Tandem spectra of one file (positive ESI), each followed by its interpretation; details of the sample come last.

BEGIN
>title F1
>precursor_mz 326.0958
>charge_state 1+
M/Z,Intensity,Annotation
165.048,100,C8H9N2S+
106.065,48,C7H8N+
162.055,19,C9H8NO2+
134.059,19,C8H8NO+
164.040,18,C8H8N2S+•
308.085,12,C17H14N3OS+
177.047,10,
166.051,9,
163.032,9,C8H7N2S+
146.061,7,C9H8NO+
205.045,6,
132.067,6,
133.075,4,
167.044,4,
298.104,3,
326.094,3,precursor
107.070,3,
309.081,3,
275.108,3,
132.047,3,
280.088,2,
163.058,2,
END
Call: Likely formula C17H15N3O2S ([M+H]+, ion C17H16N3O2S+). It comes off at 245 s.

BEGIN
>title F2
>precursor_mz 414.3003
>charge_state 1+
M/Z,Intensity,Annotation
339.269,100,C24H35O+
321.259,88,
414.301,77,precursor
215.180,61,C16H23+
135.117,60,C10H15+
211.147,58,
147.117,57,C11H15+
161.133,55,C12H17+
201.165,51,C15H21+
175.147,51,C13H19+
159.117,48,C12H15+
149.132,47,C11H17+
187.150,44,
173.132,42,C13H17+
133.100,40,C10H13+
121.102,40,C9H13+
107.086,39,C8H11+
158.080,35,C7H12NO3+
225.164,33,C17H21+
109.101,33,C8H13+
163.146,33,
227.179,32,C17H23+
213.164,32,C16H21+
229.159,32,C16H21O+
95.087,28,
119.087,28,
105.070,28,C8H9+
199.148,26,C15H19+
340.269,25,
203.141,23,
177.128,23,C12H17O+
245.189,22,
229.194,22,
322.263,21,
157.100,19,
185.132,19,C14H17+
END
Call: Composition C26H40NO3+; not identified further. Class: Steroids and steroid derivatives. Possibly formed in the source. It comes off at 326 s.

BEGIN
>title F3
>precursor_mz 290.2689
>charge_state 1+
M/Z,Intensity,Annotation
242.248,100,C15H32NO+
290.271,35,precursor
88.076,14,C4H10NO+
272.259,12,C16H34NO2+
243.253,10,
95.087,8,C7H11+
254.250,6,
242.201,5,
END
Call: Likely formula C16H35NO3 ([M+H]+, ion C16H36NO3+). Class: Organonitrogen compounds. It comes off at 321 s.
Chance of each structure for C16H35NO3 [M+H]+: 46% N,N-bis(2-hydroxyethyl)dodecan-1-amine oxide, CCCCCCCCCCCC[N+]([O-])(CCO)CCO | 54% other

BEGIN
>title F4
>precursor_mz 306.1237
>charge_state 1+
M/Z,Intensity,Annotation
260.118,100,C17H14N3+
306.123,47,precursor
261.122,18,
247.110,16,C16H13N3+•
133.076,12,C8H9N2+
130.065,8,C9H8N+
259.110,5,
132.045,5,C8H6NO+
246.102,3,
262.133,3,
245.094,3,
248.114,3,
233.105,2,
END
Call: Likely formula C18H15N3O2 ([M+H]+, ion C18H16N3O2+). It comes off at 266 s.

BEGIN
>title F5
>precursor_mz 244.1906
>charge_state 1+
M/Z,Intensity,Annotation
180.174,100,C12H22N+
163.148,53,C12H19+
107.086,49,C8H11+
95.085,45,C7H11+
121.102,36,C9H13+
83.085,30,C6H11+
93.070,30,C7H9+
181.157,27,
81.071,27,
226.182,21,
198.185,19,C12H24NO+
79.056,19,
114.092,19,
100.076,19,C5H10NO+
173.130,18,
131.085,18,C10H11+
97.100,17,C7H13+
97.065,16,C6H9O+
156.173,15,
138.128,15,C9H16N+
181.179,14,
91.055,13,C7H7+
145.102,12,C11H13+
228.231,11,
139.113,10,
208.169,10,C13H22NO+
86.097,9,C5H12N+
111.080,9,C7H11O+
164.152,9,
86.060,9,C4H8NO+
69.070,9,C5H9+
109.102,8,
227.185,8,
96.087,8,
124.114,8,
147.117,7,C11H15+
END
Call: Likely formula C13H25NO3 ([M+H]+, ion C13H26NO3+). It comes off at 278 s.
Chance of each structure for C13H25NO3 [M+H]+: 14% 13-amino-13-oxotridecanoic acid, NC(=O)CCCCCCCCCCCC(=O)O (in silico) | 86% other

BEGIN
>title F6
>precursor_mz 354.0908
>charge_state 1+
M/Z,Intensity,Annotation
163.032,100,C8H7N2S+
292.090,41,C17H14N3S+
233.107,18,C16H13N2+
276.060,13,C16H10N3S+
164.037,13,
290.074,10,C17H12N3S+
277.064,8,C13H13N2O3S+
259.110,7,
136.023,7,C7H6NS+
234.112,6,
293.094,6,
258.101,5,
165.048,5,C8H9N2S+
308.087,4,
354.090,4,precursor
165.030,4,
189.048,4,
336.080,3,
260.113,2,
291.075,2,
END
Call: Ion formula probably C18H16N3O3S+. It comes off at 265 s.

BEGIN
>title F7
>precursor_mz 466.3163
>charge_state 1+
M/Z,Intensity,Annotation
412.284,100,C26H38NO3+
337.253,96,C24H33O+
319.241,58,C24H31+
227.143,42,C16H19O+
213.163,38,C16H21+
209.133,38,C16H17+
158.082,35,C7H12NO3+
199.148,35,C15H19+
430.293,31,
159.117,31,C12H15+
338.255,30,
413.288,30,
211.148,28,C16H19+
225.164,26,C17H21+
147.117,20,C11H15+
227.179,19,C17H23+
229.157,17,
320.246,17,
243.174,16,C17H23O+
133.102,16,C10H13+
161.133,15,C12H17+
185.132,15,C14H17+
241.159,15,C17H21O+
355.264,15,
157.101,14,C12H13+
223.148,14,C17H19+
145.101,14,C11H13+
107.086,12,C8H11+
119.086,12,C9H11+
231.174,12,
171.117,12,C13H15+
173.133,11,C13H17+
183.117,11,C14H15+
237.163,11,C18H21+
295.242,11,
197.133,11,C15H17+
END
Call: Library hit: glycocholic acid; C26H43NO6; [M+H]+; CC(CCC(=O)NCC(=O)O)C1CCC2C3C(O)CC4CC(O)CCC4(C)C3CC(O)C12C. Could also be glycohyocholic acid (CC(CCC(=O)NCC(=O)O)C1CCC2C3C(O)C(O)C4CC(O)CCC4(C)C3CCC12C). Class: Lipids and lipid-like molecules / Steroids and steroid derivatives. It comes off at 288 s.

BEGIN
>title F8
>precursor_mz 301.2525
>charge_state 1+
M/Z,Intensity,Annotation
187.149,100,C14H19+
283.241,66,C21H31+
213.163,63,C16H21+
119.085,41,C9H11+
159.116,39,C12H15+
131.085,38,C10H11+
105.069,33,C8H9+
145.100,32,
231.173,30,
173.134,29,
133.101,25,C10H13+
201.162,24,
161.132,23,C12H17+
199.147,21,C15H19+
189.161,20,
157.100,19,C12H13+
241.198,18,
95.085,18,C7H11+
135.117,17,C10H15+
185.132,14,
91.054,14,C7H7+
147.117,14,C11H15+
205.160,14,C14H21O+
214.166,14,
227.178,14,
107.086,13,C8H11+
175.146,13,
284.242,13,
171.116,13,
109.102,13,
301.252,12,precursor
117.070,11,C9H9+
132.090,10,
188.152,10,
93.070,9,C7H9+
163.150,9,
END
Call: Composition C21H33O+; not identified further. It comes off at 299 s.

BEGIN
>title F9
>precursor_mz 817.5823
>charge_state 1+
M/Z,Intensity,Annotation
355.264,100,C24H35O2+
373.274,59,C24H37O3+
356.267,24,
374.275,13,
357.272,4,
245.152,3,
375.276,3,
159.116,2,
END
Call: Composition C48H81O10+; not identified further. Class: Steroids and steroid derivatives. It comes off at 315 s.
Chance of each structure for C24H40O5 [2M+H]+: 30% cholic acid, CC(CCC(=O)O)C1CCC2C3C(O)CC4CC(O)CCC4(C)C3CC(O)C12C | 70% other

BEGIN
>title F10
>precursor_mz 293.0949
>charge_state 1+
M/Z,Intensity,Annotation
165.048,100,C8H9N2S+
164.040,62,C8H8N2S+•
163.032,10,C8H7N2S+
166.050,10,
293.097,9,precursor
219.095,6,C12H15N2S+
132.068,5,
107.073,4,
247.091,4,
167.044,3,
249.105,3,
END
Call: Likely formula C14H16N2O3S ([M+H]+, ion C14H17N2O3S+). Class: Benzimidazoles. It comes off at 203 s.
Chance of each structure for C14H16N2O3S [M+H]+: 36% Cc1ccc2nc(SCC3CCC(C(=O)O)O3)[nH]c2c1 | 64% other

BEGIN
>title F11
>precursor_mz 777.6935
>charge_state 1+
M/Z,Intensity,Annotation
731.687,100,C46H92NaO4+
379.956,20,
350.976,16,
604.785,15,
633.761,14,
732.702,10,
718.675,6,
591.752,5,
351.962,5,
END
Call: Composition C47H94NaO6+; not identified further. Class: Carboxylic acids and derivatives. It comes off at 286 s.

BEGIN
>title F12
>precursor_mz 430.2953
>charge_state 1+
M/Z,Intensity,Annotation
337.252,100,C24H33O+
412.285,83,C26H38NO3+
319.243,82,C24H31+
199.149,64,C15H19+
158.081,62,C7H12NO3+
159.116,52,C12H15+
213.164,52,C16H21+
225.165,48,C17H21+
227.144,47,
209.132,47,C16H17+
147.117,42,C11H15+
211.148,41,C16H19+
243.175,34,C17H23O+
145.101,33,C11H13+
171.116,33,C13H15+
185.131,30,
320.246,29,
227.180,29,C17H23+
135.117,26,C10H15+
107.086,26,C8H11+
157.102,23,C12H13+
210.136,23,
229.159,22,C16H21O+
201.163,21,
119.089,20,
121.101,20,C9H13+
133.100,20,
161.131,20,
430.294,19,precursor
241.159,19,C17H21O+
338.250,19,
187.149,19,C14H19+
173.132,18,C13H17+
295.243,18,C22H31+
293.227,18,C22H29+
413.288,18,
END
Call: Composition C26H40NO4+; not identified further. Class: Steroids and steroid derivatives. May be an in-source fragment of F7. It comes off at 288 s.

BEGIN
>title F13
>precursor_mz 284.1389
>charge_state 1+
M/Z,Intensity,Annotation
130.065,100,C9H8N+ indolylmethyl (quinolinium)
131.070,17,
132.081,11,C9H10N+
84.959,8,
159.092,8,C10H11N2+ tryptophan immonium
123.082,5,
170.056,5,
119.079,5,
END
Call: [M+H]+ of cyclo(L-Trp-L-Pro) (C16H17N3O2); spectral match. C12CCCN1C(=O)C(Cc1c[nH]c3ccccc13)NC2=O. (Carboxylic acids and derivatives). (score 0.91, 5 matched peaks). It comes off at 206 s.

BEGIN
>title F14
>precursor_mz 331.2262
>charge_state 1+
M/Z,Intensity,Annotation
109.065,100,C7H9O+
97.065,77,C6H9O+
331.227,33,precursor
123.080,17,C8H11O+
185.135,15,
133.102,14,C10H13+
105.071,14,
107.085,13,C8H11+
145.101,10,C11H13+
203.142,9,C14H19O+
255.174,9,C18H23O+
91.054,9,C7H7+
121.064,8,
171.119,8,
175.149,8,C13H19+
175.110,7,
147.118,7,C11H15+
121.103,7,
177.125,7,
98.072,7,
159.114,6,
124.088,6,
173.139,6,
79.055,6,C6H7+
81.069,6,
163.111,6,C11H15O+
135.081,6,C9H11O+
271.206,6,C19H27O+
253.193,5,
93.067,5,
119.080,5,
295.204,5,
211.146,5,
167.101,5,
197.135,5,
254.198,5,
END
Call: Likely formula C21H30O3 ([M+H]+, ion C21H31O3+). Class: Steroids and steroid derivatives. It comes off at 281 s.

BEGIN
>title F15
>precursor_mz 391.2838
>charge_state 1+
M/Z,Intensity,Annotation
355.262,100,C24H35O2+
147.117,31,C11H15+
213.163,24,C16H21+
356.263,20,
207.138,19,C13H19O2+
161.131,19,
133.101,19,C10H13+
145.100,15,C11H13+
119.086,13,C9H11+
247.170,13,C16H23O2+
159.116,12,C12H15+
171.119,11,
173.135,11,
121.102,11,C9H13+
105.068,11,
185.132,11,
107.087,11,
261.186,9,C17H25O2+
157.098,9,
215.179,9,C16H23+
175.111,8,
162.133,8,
227.180,8,C17H23+
143.084,8,
149.130,8,
273.179,7,
181.122,7,
163.146,7,
214.164,6,
164.040,6,
135.115,6,
225.164,6,
201.164,6,C15H21+
109.101,6,C8H13+
245.153,6,C16H21O2+
373.278,5,
END
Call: Neutral formula C24H40O5 ([M+H-H2O]+); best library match cholic acid, SMILES CC(CCC(=O)O)C1CCC2C3C(O)CC4CC(O)CCC4(C)C3CC(O)C12C. Alternative with the same formula: 1beta,3alpha,7alpha-Trihydroxy-5beta-cholan-24-oic Acid (CC(CCC(=O)O)C1CCC2C3C(O)CC4CC(O)CC(O)C4(C)C3CCC12C). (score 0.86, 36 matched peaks). It comes off at 313 s.

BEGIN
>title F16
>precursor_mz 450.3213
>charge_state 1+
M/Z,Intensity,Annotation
414.299,100,C26H40NO3+
339.268,73,C24H35O+
321.257,38,C24H33+
215.180,32,C16H23+
415.304,28,
201.163,23,C15H21+
161.132,22,C12H17+
135.117,21,C10H15+
158.081,19,C7H12NO3+
229.158,18,C16H21O+
340.271,18,
147.117,17,C11H15+
159.117,17,C12H15+
211.149,15,C16H19+
149.134,15,
175.147,15,
213.164,15,C16H21+
107.086,13,C8H11+
227.178,13,
229.195,12,C17H25+
121.102,12,
109.101,11,C8H13+
231.174,11,C16H23O+
243.173,11,
177.126,11,
119.086,11,C9H11+
199.149,11,
322.264,10,
133.101,10,C10H13+
173.134,10,
187.148,10,C14H19+
145.100,9,C11H13+
203.180,9,C15H23+
243.211,9,C18H27+
185.131,8,
225.162,8,
END
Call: Composition C26H44NO5+; not identified further. Class: Steroids and steroid derivatives. Possibly formed in the source. It comes off at 324 s.

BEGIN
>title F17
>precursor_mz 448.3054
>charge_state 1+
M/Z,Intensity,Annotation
337.252,100,C24H33O+
412.284,72,C26H38NO3+
227.143,47,C16H19O+
319.244,42,
209.131,37,
213.164,36,C16H21+
211.148,34,C16H19+
199.149,24,C15H19+
338.254,23,
413.287,22,
185.131,21,
145.101,20,C11H13+
157.098,20,
119.087,19,
430.296,18,C26H40NO4+
225.164,18,C17H21+
227.181,17,
159.116,16,C12H15+
320.242,16,
161.133,16,C12H17+
223.147,16,
107.085,15,C8H11+
131.087,15,
241.197,15,
197.131,15,
147.118,14,C11H15+
241.157,14,
133.101,13,C10H13+
158.080,13,
210.139,11,
243.173,11,
355.263,11,C24H35O2+
229.157,11,
123.080,10,C8H11O+
295.239,10,
177.128,10,C12H17O+
END
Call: Composition C26H42NO5+; not identified further. Class: Steroids and steroid derivatives. It comes off at 288 s.

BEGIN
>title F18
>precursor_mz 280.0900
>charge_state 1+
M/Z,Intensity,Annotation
163.032,100,C8H7N2S+
117.057,98,C8H7N+•
280.089,41,precursor
164.039,29,
247.110,14,C16H13N3+•
118.059,12,
136.021,11,C7H6NS+
148.021,10,C8H6NS+
260.115,5,
165.028,5,
248.117,4,C16H14N3+
133.076,4,
143.086,2,
138.017,2,
END
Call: Likely formula C16H13N3S ([M+H]+, ion C16H14N3S+). It comes off at 252 s.

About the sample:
Sample origin: Rhinoceros unicornis
MS platform: maXis
Preparation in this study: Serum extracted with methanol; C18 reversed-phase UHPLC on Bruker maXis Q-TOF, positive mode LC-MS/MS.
Sample metadata: material: serum; treatment: digested; extract: methanol
Dataset: SD Zoo - Rhino serum - 2020
Keywords: Rhino, serum metabolome
